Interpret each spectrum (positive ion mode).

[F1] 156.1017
strong (>30%): 69.0703 [C5H9+ loss of C3H5NO2] 81.0701 [C6H9+ loss of C2H5NO2] 93.0700 [C7H9+ loss of CH5NO2] 95.0856 [C7H11+ loss of CH3NO2] 97.0649 [C6H9O+ loss of C2H5NO] 109.0649 [C7H9O+ loss of CH5NO] 111.0442 [C6H7O2+ loss of C2H7N] 111.0806 [C7H11O+ loss of CH3NO] 139.0755 [C8H11O2+ loss of NH3] 156.1020 [precursor]
Assignment: Ion formula C8H14NO2+; adduct and structure open. Estimated probability 1.00. tR 86 s.

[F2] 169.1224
strong (>30%): 95.0856 [C7H11+ loss of C3H6O2] 107.0855 [C8H11+ loss of C2H6O2] 123.0805 [C8H11O+ loss of C2H6O] 123.1168 [C9H15+ loss of CH2O2]
medium (5-30%): 81.0701 [C6H9+ loss of C4H8O2] 109.0648 [C7H9O+ loss of C3H8O] 109.1012 [C8H13+ loss of C2H4O2] 124.0758 151.1118 [C10H15O+ loss of H2O] 169.1223 [precursor]
Assignment: Ion C10H17O2+, likely [M+H]+ of C10H16O2; structure open. Estimated probability 0.93. tR 90 s.

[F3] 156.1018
strong (>30%): 69.0702 [C5H9+ loss of C3H5NO2] 95.0856 [C7H11+ loss of CH3NO2] 97.0648 [C6H9O+ loss of C2H5NO] 111.0805 [C7H11O+ loss of CH3NO] 156.1020 [precursor]
medium (5-30%): 67.0546 [C5H7+ loss of C3H7NO2] 83.0857 [C6H11+ loss of C2H3NO2] 93.0699 [C7H9+ loss of CH5NO2] 138.0913 [C8H12NO+ loss of H2O] 139.0753 [C8H11O2+ loss of NH3]
Assignment: Ion formula C8H14NO2+; adduct and structure open. Estimated probability 0.99. tR 97 s.

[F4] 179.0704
strong (>30%): 119.0492 [C8H7O+ loss of C2H4O2] 147.0442 [C9H7O2+ loss of CH4O]
medium (5-30%): 91.0543 [C7H7+ loss of C3H4O3] 121.0649 [C8H9O+ loss of C2H2O2] 179.0702 [precursor]
weak (<5%): 58.0657 152.1071
Assignment: Ion formula C10H11O3+; adduct and structure open. Class: Cinnamic acids and derivatives. Estimated probability 1.00. tR 101 s.

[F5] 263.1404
strong (>30%): 56.0500 [C3H6N+] 104.0529 [C4H10NS+] 263.1403 [precursor]
medium (5-30%): 61.0111 [C2H5S+] 81.0337 116.0707 [C5H10NO2+] 120.0808 [C8H10N+] 215.1395 [C10H19N2O3+ loss of CH4S] 245.0900 245.1279
Assignment: C11H22N2O3S, [M+H]+: Met-Leu or an isomer (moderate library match). CSCCC(N)C(=O)NC(CC(C)C)C(=O)O. (Organic acids and derivatives > Carboxylic acids and derivatives). tR 102 s.

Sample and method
Organism or sample type: Homo sapiens
MS platform: Q Exactive
Preparation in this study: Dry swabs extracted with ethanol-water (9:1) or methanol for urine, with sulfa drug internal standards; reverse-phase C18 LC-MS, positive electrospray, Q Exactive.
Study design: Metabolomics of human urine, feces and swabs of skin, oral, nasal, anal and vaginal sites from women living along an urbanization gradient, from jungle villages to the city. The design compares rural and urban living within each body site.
Sample metadata: clinical group: healthy; extract: ethanol-water (9:1); method: C18 positive ESI, Q Exactive; material: feces
Title: Amerindians UrbanizationGradient
